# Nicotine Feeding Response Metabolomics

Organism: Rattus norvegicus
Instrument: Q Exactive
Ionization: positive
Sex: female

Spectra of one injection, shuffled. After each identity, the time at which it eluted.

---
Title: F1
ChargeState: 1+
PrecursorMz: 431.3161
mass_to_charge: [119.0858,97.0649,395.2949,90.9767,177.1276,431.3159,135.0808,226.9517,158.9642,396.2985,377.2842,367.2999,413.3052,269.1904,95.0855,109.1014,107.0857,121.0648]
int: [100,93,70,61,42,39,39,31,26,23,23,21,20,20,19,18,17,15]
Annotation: C27H42O4, [M+H]+: CC(CCCC(C)C1CCC2C3C(O)CC4=CC(=O)CCC4(C)C3CCC12C)C(=O)O or an isomer (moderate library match). Could also be CC(CCCC(C)C1CCC2C3C(O)C=C4CC(=O)CCC4(C)C3CCC12C)C(=O)O. RT 6.5 min.
Peak assignments: 431.3159 = precursor | 413.3052 = C27H41O3+ (H2O lost) | 395.2949 = C27H39O2+ (2 H2O lost) | 377.2842 = C27H37O+ (3 H2O lost) | 367.2999 = C26H39O+ (CH2O2 + H2O lost) | 269.1904 = C19H25O+ | 177.1276 = C12H17O+ | 119.0858 = C9H11+ | 109.1014 = C8H13+ | 107.0857 = C8H11+ | 97.0649 = C6H9O+ | 95.0855 = C7H11+

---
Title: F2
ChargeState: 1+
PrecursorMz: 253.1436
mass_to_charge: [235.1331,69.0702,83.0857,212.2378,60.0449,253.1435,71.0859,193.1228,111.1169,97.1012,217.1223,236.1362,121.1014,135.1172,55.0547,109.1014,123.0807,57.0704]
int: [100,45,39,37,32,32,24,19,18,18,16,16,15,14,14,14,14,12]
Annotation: Ion C14H21O4+, likely [M+H]+ of C14H20O4; structure open. RT 5.4 min.
Peak assignments: 253.1435 = precursor | 235.1331 = C14H19O3+ (H2O lost) | 217.1223 = C14H17O2+ (2 H2O lost) | 193.1228 = C12H17O2+ (C2H4O2 lost) | 135.1172 = C10H15+ | 123.0807 = C8H11O+ | 121.1014 = C9H13+ | 111.1169 = C8H15+ | 109.1014 = C8H13+ | 97.1012 = C7H13+ | 83.0857 = C6H11+ | 71.0859 = C5H11+ | 69.0702 = C5H9+ | 57.0704 = C4H9+ | 55.0547 = C4H7+

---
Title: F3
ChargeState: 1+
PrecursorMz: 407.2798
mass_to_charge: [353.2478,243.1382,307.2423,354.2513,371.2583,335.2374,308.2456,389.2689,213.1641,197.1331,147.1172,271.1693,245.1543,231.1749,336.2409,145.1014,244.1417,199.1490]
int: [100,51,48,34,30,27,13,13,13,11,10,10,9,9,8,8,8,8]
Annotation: [M+H]+ of 3-alpha-7-beta-12-keto (C24H38O5); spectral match. CC(CCC(=O)O)C1CCC2C3C(O)CC4CC(O)CCC4(C)C3CC(=O)C12C. RT 5.0 min.
Peak assignments: 389.2689 = C24H37O4+ (H2O lost) | 371.2583 = C24H35O3+ (2 H2O lost) | 353.2478 = C24H33O2+ (3 H2O lost) | 335.2374 = C24H31O+ (H8O4 lost) | 307.2423 = C23H31+ | 245.1543 = C16H21O2+ | 231.1749 = C16H23O+ | 213.1641 = C16H21+ | 199.1490 = C15H19+ | 197.1331 = C15H17+ | 147.1172 = C11H15+ | 145.1014 = C11H13+

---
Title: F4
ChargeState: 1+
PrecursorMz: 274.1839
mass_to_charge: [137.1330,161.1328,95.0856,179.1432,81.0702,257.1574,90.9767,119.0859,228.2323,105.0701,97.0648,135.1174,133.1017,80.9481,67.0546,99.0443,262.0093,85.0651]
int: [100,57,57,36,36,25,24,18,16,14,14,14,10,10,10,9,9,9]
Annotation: Composition C14H28NO2S+; not identified further. RT 4.6 min.
Peak assignments: 257.1574 = C14H25O2S+ (NH3 lost) | 179.1432 = C12H19O+ (C2H9NOS lost) | 161.1328 = C12H17+ | 137.1330 = C10H17+ | 135.1174 = C10H15+ | 133.1017 = C10H13+ | 119.0859 = C9H11+ | 105.0701 = C8H9+ | 99.0443 = C5H7O2+ | 97.0648 = C6H9O+ | 95.0856 = C7H11+ | 85.0651 = C5H9O+ | 81.0702 = C6H9+ | 67.0546 = C5H7+

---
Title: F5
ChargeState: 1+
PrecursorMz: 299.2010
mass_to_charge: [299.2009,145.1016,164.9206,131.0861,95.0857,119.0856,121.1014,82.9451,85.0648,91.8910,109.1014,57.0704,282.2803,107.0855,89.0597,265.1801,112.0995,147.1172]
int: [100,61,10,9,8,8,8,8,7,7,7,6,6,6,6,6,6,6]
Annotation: Composition C20H27O2+; not identified further. RT 5.6 min.
Peak assignments: 299.2009 = precursor | 147.1172 = C11H15+ | 145.1016 = C11H13+ | 131.0861 = C10H11+ | 121.1014 = C9H13+ | 119.0856 = C9H11+ | 109.1014 = C8H13+ | 107.0855 = C8H11+ | 95.0857 = C7H11+ | 85.0648 = C5H9O+ | 57.0704 = C4H9+

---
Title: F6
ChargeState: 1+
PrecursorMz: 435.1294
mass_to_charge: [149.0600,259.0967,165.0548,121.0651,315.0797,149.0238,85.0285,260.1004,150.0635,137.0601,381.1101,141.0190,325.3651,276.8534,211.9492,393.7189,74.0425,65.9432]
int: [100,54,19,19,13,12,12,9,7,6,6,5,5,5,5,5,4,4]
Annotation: Ion C21H23O10+, likely [M+H]+ of C21H22O10; structure open. RT 4.2 min.
Ranked candidates for C21H22O10 [M+H]+: CC(C(=O)c1ccc(OC2OC(C(=O)O)C(O)C(O)C2O)cc1O)c1ccc(O)cc1: 0.22 | not listed: 0.78
Peak assignments: 259.0967 = C15H15O4+ | 165.0548 = C9H9O3+ | 149.0600 = C9H9O2+ | 149.0238 = C8H5O3+ | 141.0190 = C6H5O4+ | 137.0601 = C8H9O2+ | 121.0651 = C8H9O+ | 85.0285 = C4H5O2+
